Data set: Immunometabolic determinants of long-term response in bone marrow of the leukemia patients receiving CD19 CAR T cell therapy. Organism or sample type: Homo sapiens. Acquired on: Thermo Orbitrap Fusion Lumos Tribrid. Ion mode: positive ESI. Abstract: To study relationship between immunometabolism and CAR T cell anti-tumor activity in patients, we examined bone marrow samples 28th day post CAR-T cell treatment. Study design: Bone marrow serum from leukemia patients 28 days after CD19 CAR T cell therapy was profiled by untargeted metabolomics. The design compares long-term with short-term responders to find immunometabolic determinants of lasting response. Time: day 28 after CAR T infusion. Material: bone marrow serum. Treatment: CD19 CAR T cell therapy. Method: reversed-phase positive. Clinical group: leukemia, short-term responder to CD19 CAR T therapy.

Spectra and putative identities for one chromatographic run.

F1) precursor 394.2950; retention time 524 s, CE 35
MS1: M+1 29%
S (>25%) at m/z 85.028 [C4H5O2+].
M (5-25%) at m/z 60.081 [C3H10N+] 67.054 [C5H7+] 69.070 [C5H9+] 79.054 [C6H7+] 81.070 [C6H9+] 93.070 [C7H9+] 95.085 [C7H11+] 107.085 [C8H11+] 121.101 [C9H13+] 394.294 [C23H40NO4+ precursor].
W (<5%) at m/z 55.054 [C4H7+] 91.054 97.064 105.070 109.101 131.085 135.116 144.101 [C7H14NO2+] 145.101 149.096 157.049 191.179.
Call: Ion formula C23H40NO4+; adduct and structure open. Class: Fatty Acyls.

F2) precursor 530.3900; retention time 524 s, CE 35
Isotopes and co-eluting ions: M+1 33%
S (>25%) at m/z 89.059 [C4H9O2+] 133.086 [C6H13O3+].
M (5-25%) at m/z 85.028 [C4H5O2+] 87.044 [C4H7O2+] 101.059 [C5H9O2+] 101.096 [C6H13O+] 103.075 [C5H11O2+] 131.106 [C7H15O2+] 145.122 [C8H17O2+] 147.101 [C7H15O3+] 159.137 [C9H19O2+] 177.112 [C8H17O4+] 191.127 [C9H19O4+] 203.164 [C11H23O3+].
W (<5%) at m/z 69.070 73.028 73.064 83.085 85.065 87.080 [C5H11O+] 95.085 104.107 111.080 117.091 [C6H13O2+] 131.070 189.148 205.143 235.154 [C11H23O5+].
Call: Likely formula C25H52O10 ([M+NH4]+, ion C25H56NO10+). Class: Organooxygen compounds.

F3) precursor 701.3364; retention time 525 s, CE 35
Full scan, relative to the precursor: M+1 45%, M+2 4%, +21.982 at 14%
S (>25%) at m/z 127.035 184.073 344.145 701.336 [C37H43F2N8O4+ precursor].
M (5-25%) at m/z 70.040 119.073 120.081 146.060 148.075 172.075 174.091 179.067 199.099 203.092 209.077 215.092 271.155 278.110 [C14H14F2N3O+] 283.155 326.135 338.161 370.161 405.215 406.223 418.223 546.231 614.293 [C35H38F2N5O3+ (C2H5N3O lost)] 683.325 [C37H41F2N8O3+ (H2O lost)].
Call: Level 3: C37H42F2N8O4 | [M+H]+ | Posaconazole or isomer | CCC(C(C)O)n1ncn(-c2ccc(N3CCN(c4ccc(OCC5COC(Cn6cncn6)(c6ccc(F)cc6F)C5)cc4)CC3)cc2)c1=O. Belongs to Diazinanes.

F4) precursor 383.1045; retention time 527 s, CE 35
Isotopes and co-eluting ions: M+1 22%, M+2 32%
S (>25%) at m/z 159.044 [C10H7O2+] 187.039 [C11H7O3+] 189.054 [C11H9O3+] 237.091 [C16H13O2+] 255.101 [C16H15O3+].
M (5-25%) at m/z 67.054 [C5H7+] 141.010 [C7H6ClO+] 171.044 [C11H7O2+] 173.059 [C11H9O2+] 175.039 [C10H7O3+] 181.101 [C14H13+] 191.085 [C15H11+] 194.072 195.080 [C14H11O+] 209.096 [C15H13O+] 213.054 [C13H9O3+] 219.080 [C16H11O+].
W (<5%) at m/z 81.070 105.033 [C7H5O+] 143.049 [C10H7O+] 166.077 181.064 183.044 207.057 209.059 227.070 [C14H11O3+] 227.106 383.104 [C22H20ClO4+ precursor].
Call: Ion formula C22H20ClO4+; adduct and structure open.

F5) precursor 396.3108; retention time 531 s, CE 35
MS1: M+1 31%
S (>25%) at m/z 85.028 [C4H5O2+].
M (5-25%) at m/z 55.054 [C4H7+] 59.049 [C3H7O+] 60.081 [C3H10N+] 69.070 [C5H9+] 81.070 [C6H9+] 95.085 [C7H11+] 101.059 [C5H9O2+] 396.310 [C23H42NO4+ precursor].
W (<5%) at m/z 57.033 57.070 [C4H9+] 67.054 83.085 87.080 89.059 93.069 103.075 109.101 115.075 123.080 133.101 144.101 [C7H14NO2+] 159.138 [C9H19O2+] 161.132.
Call: Ion formula C23H42NO4+; adduct and structure open. Class: Fatty Acyls.

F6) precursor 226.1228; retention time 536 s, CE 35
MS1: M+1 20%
S (>25%) at m/z 91.054 [C7H7+].
M (5-25%) at m/z 98.961 99.969 116.971 117.979.
W (<5%) at m/z 57.935 58.942 100.967 126.967 139.987 143.959 161.969.
Call: Ion formula C15H16NO+; adduct and structure open. Class: Benzene and substituted derivatives.

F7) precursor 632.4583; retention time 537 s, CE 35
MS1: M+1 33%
S (>25%) at m/z 89.059 [C4H9O2+] 103.075 [C5H11O2+] 133.085 [C6H13O3+].
M (5-25%) at m/z 73.028 [C3H5O2+] 87.044 [C4H7O2+] 87.080 [C5H11O+] 101.059 [C5H9O2+] 101.096 [C6H13O+] 117.091 [C6H13O2+] 131.106 [C7H15O2+] 145.122 [C8H17O2+] 147.101 [C7H15O3+] 159.137 [C9H19O2+] 177.112 [C8H17O4+] 189.148 [C10H21O3+] 191.128 [C9H19O4+] 203.163 [C11H23O3+] 632.454 [C30H66NO12+ precursor].
W (<5%) at m/z 83.085 [C6H11+] 103.039 129.091 [C7H13O2+] 175.133 205.143 235.153 [C11H23O5+] 249.169 297.187 349.003 427.757.
Call: Likely formula C30H62O12 ([M+NH4]+, ion C30H66NO12+). Class: Organooxygen compounds.

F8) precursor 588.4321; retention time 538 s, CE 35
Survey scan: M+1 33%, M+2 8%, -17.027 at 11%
S (>25%) at m/z 89.059 [C4H9O2+] 103.075 [C5H11O2+] 133.085 [C6H13O3+] 159.137 [C9H19O2+].
M (5-25%) at m/z 69.070 [C5H9+] 73.064 [C4H9O+] 83.085 [C6H11+] 87.044 [C4H7O2+] 87.080 [C5H11O+] 101.059 [C5H9O2+] 101.096 [C6H13O+] 104.107 115.111 [C7H15O+] 129.090 [C7H13O2+] 131.106 [C7H15O2+] 145.122 [C8H17O2+] 147.101 [C7H15O3+] 177.112 [C8H17O4+] 191.128 [C9H19O4+] 203.164 [C11H23O3+] 293.195 [C14H29O6+].
W (<5%) at m/z 73.028 [C3H5O2+] 103.039 117.091 161.116 189.148 267.180 588.433 [C28H62NO11+ precursor].
Call: Likely formula C28H58O11 ([M+NH4]+, ion C28H62NO11+). Class: Organooxygen compounds.
Structure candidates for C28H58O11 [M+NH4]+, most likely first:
  CCC(C)COCCOCCOCCOCCOCCOCCOCCOCCOCCOCCOC(C)C (0.10)
  CCCCOCCOCCOCCOCCOCCOCCOCCOCCOCCOCCOCCCC (0.05)
  not listed (0.85)

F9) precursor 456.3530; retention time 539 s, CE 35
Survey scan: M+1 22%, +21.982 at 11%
S (>25%) at m/z 57.070 [C4H9+] 59.049 [C3H7O+] 89.059 [C4H9O2+] 101.096 [C6H13O+] 145.122 [C8H17O2+] 159.138 [C9H19O2+] 203.164 [C11H23O3+].
M (5-25%) at m/z 69.070 [C5H9+] 83.085 [C6H11+] 87.044 [C4H7O2+] 87.080 [C5H11O+] 101.059 [C5H9O2+] 103.075 [C5H11O2+] 131.106 [C7H15O2+] 133.086 [C6H13O3+] 147.101 [C7H15O3+] 189.148 [C10H21O3+] 439.328.
W (<5%) at m/z 73.065 [C4H9O+] 115.112 129.091 161.117 175.133 191.127 205.143 217.180 221.175 261.207.
Call: Likely formula C22H46O8 ([M+NH4]+, ion C22H50NO8+). Class: Organooxygen compounds.

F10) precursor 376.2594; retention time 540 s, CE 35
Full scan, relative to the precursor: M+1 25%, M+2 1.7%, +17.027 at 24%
S (>25%) at m/z 57.070 [C4H9+] 209.128 [C11H17N2O2+] 376.259 [C21H34N3O3+ precursor].
M (5-25%) at m/z 125.071 [C6H9N2O+] 126.055 [C6H8NO2+] 218.128 [C12H16N3O+] 275.175 [C16H23N2O2+] 292.202 [C16H26N3O2+ (C5H8O lost)] 293.185 [C16H25N2O3+ (C5H9N lost)] 302.186 [C17H24N3O2+ (C4H10O lost)].
W (<5%) at m/z 191.117 208.144 [C11H18N3O+] 210.112 219.112 [C12H15N2O2+] 358.248.
Call: Ion formula C21H34N3O3+; adduct and structure open. Class: Benzene and substituted derivatives.

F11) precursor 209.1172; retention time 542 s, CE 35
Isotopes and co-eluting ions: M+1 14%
S (>25%) at m/z 41.039 [C3H5+] 43.018 [C2H3O+] 57.070 [C4H9+] 65.038 [C5H5+] 135.044 [C8H7O2+ (C4H10O lost)] 139.039 [C7H7O3+ (C5H10 lost)] 153.054 [C8H9O3+ (C4H8 lost)] 209.117 [C12H17O3+ precursor].
M (5-25%) at m/z 43.054 [C3H7+] 55.054 [C4H7+] 67.054 [C5H7+] 69.070 [C5H9+] 71.085 [C5H11+] 79.054 [C6H7+] 81.070 [C6H9+] 83.049 [C5H7O+] 84.960 91.054 [C7H7+] 93.033 [C6H5O+] 93.070 [C7H9+] 95.049 [C6H7O+] 95.085 [C7H11+] 105.070 [C8H9+] 107.085 [C8H11+] 109.065 [C7H9O+] 117.959 121.028 [C7H5O2+ (C5H12O lost)].
W (<5%) at m/z 97.065 [C6H9O+].
Call: Ion formula C12H17O3+; adduct and structure open.

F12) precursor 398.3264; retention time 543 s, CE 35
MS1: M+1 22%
S (>25%) at m/z 85.028 [C4H5O2+].
M (5-25%) at m/z 60.080 [C3H10N+] 398.326 [C23H44NO4+ precursor].
W (<5%) at m/z 144.101.
Call: Ion formula C23H44NO4+; adduct and structure open. Class: Fatty Acyls.
